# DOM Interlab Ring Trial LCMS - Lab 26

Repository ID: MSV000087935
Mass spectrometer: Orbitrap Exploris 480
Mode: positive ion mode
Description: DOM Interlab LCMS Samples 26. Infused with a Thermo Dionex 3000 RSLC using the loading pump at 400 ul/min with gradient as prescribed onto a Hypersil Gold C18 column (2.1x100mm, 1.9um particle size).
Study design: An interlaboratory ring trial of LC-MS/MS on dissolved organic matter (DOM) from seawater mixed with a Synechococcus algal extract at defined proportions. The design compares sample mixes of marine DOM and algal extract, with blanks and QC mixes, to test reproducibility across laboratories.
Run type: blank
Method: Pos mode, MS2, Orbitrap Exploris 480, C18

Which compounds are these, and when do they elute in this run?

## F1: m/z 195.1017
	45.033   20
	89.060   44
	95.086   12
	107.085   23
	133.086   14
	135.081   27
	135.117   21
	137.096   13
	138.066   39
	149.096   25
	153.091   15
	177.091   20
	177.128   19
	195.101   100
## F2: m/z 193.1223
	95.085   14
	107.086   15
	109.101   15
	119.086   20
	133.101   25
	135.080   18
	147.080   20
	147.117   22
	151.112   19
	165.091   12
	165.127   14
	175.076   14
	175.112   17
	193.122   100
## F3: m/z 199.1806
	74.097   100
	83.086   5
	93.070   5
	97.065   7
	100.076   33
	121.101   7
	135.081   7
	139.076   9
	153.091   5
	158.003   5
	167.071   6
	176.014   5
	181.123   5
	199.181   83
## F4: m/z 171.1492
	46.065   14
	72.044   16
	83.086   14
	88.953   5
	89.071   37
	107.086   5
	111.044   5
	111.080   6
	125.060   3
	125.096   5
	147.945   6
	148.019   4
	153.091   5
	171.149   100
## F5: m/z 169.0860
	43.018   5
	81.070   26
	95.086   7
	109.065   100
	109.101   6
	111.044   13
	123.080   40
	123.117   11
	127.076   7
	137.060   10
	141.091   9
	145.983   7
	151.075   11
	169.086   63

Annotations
F1 (195.1017): Likely formula C11H14O3 ([M+H]+, ion C11H15O3+). tR 0.68 min.
Assigned peaks: m/z 45.033 C2H5O+; m/z 95.086 C7H11+; m/z 107.085 C8H11+ (loss of C3H4O3); m/z 135.081 C9H11O+ (loss of C2H4O2); m/z 137.096 C9H13O+ (loss of C2H2O2); m/z 149.096 C10H13O+ (loss of CH2O2); m/z 153.091 C9H13O2+ (loss of C2H2O); m/z 177.091 C11H13O2+ (loss of H2O); m/z 195.101 C11H15O3+ precursor
F2 (193.1223): The ion is C12H17O2+. Class: Prenol lipids. tR 1.46 min.
Assigned peaks: m/z 95.085 C7H11+ (loss of C5H6O2); m/z 107.086 C8H11+ (loss of C4H6O2); m/z 109.101 C8H13+ (loss of C4H4O2); m/z 119.086 C9H11+ (loss of C3H6O2); m/z 133.101 C10H13+ (loss of C2H4O2); m/z 135.080 C9H11O+ (loss of C3H6O); m/z 147.080 C10H11O+ (loss of C2H6O); m/z 147.117 C11H15+ (loss of CH2O2); m/z 151.112 C10H15O+ (loss of C2H2O); m/z 165.091 C10H13O2+ (loss of C2H4); m/z 165.127 C11H17O+ (loss of CO); m/z 175.112 C12H15O+ (loss of H2O); m/z 193.122 C12H17O2+ precursor
F3 (199.1806): Likely formula C11H22N2O ([M+H]+, ion C11H23N2O+). Class: Organic carbonic acids and derivatives. tR 0.14 min.
Chance of each structure for C11H22N2O [M+H]+: 3-cyclohexyl-1,1-diethylurea, CCN(CC)C(=O)NC1CCCCC1 (0.24); 3-(cyclopentylmethyl)-1,1-diethylurea, CCN(CC)C(=O)NCC1CCCC1 (0.06); not listed (0.70)
Assigned peaks: m/z 74.097 C4H12N+; m/z 83.086 C6H11+; m/z 93.070 C7H9+; m/z 97.065 C6H9O+; m/z 100.076 C5H10NO+ (loss of C6H13N); m/z 121.101 C9H13+ (loss of C2H10N2O); m/z 199.181 C11H23N2O+ precursor
F4 (171.1492): Likely formula C9H18N2O ([M+H]+, ion C9H19N2O+). tR 0.22 min.
Chance of each structure for C9H18N2O [M+H]+: 3-Cyclohexyl-1,1-dimethylurea, CN(C)C(=O)NC1CCCCC1 (0.44); not listed (0.56)
Assigned peaks: m/z 46.065 C2H8N+; m/z 72.044 C3H6NO+ (loss of C6H13N); m/z 83.086 C6H11+ (loss of C3H8N2O); m/z 89.071 C3H9N2O+ (loss of C6H10); m/z 107.086 C8H11+ (loss of CH8N2O); m/z 111.080 C7H11O+ (loss of C2H8N2); m/z 125.096 C8H13O+ (loss of CH6N2); m/z 171.149 C9H19N2O+ precursor
F5 (169.0860): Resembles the [M+H-H2O]+ spectrum of Vanylglycol (COc1cc(C(O)CO)ccc1O, m/z 167.0703); the precursor differs by +H2. That gives C9H13O3+. Treat the relationship as a lead only. tR 0.15 min.
Assigned peaks: m/z 81.070 C6H9+ (loss of C3H4O3); m/z 95.086 C7H11+ (loss of C2H2O3); m/z 109.065 C7H9O+ (loss of C2H4O2); m/z 111.044 C6H7O2+ (loss of C3H6O); m/z 123.080 C8H11O+ (loss of CH2O2); m/z 127.076 C7H11O2+ (loss of C2H2O); m/z 137.060 C8H9O2+ (loss of CH4O); m/z 141.091 C8H13O2+ (loss of CO); m/z 151.075 C9H11O2+ (loss of H2O); m/z 169.086 C9H13O3+ precursor
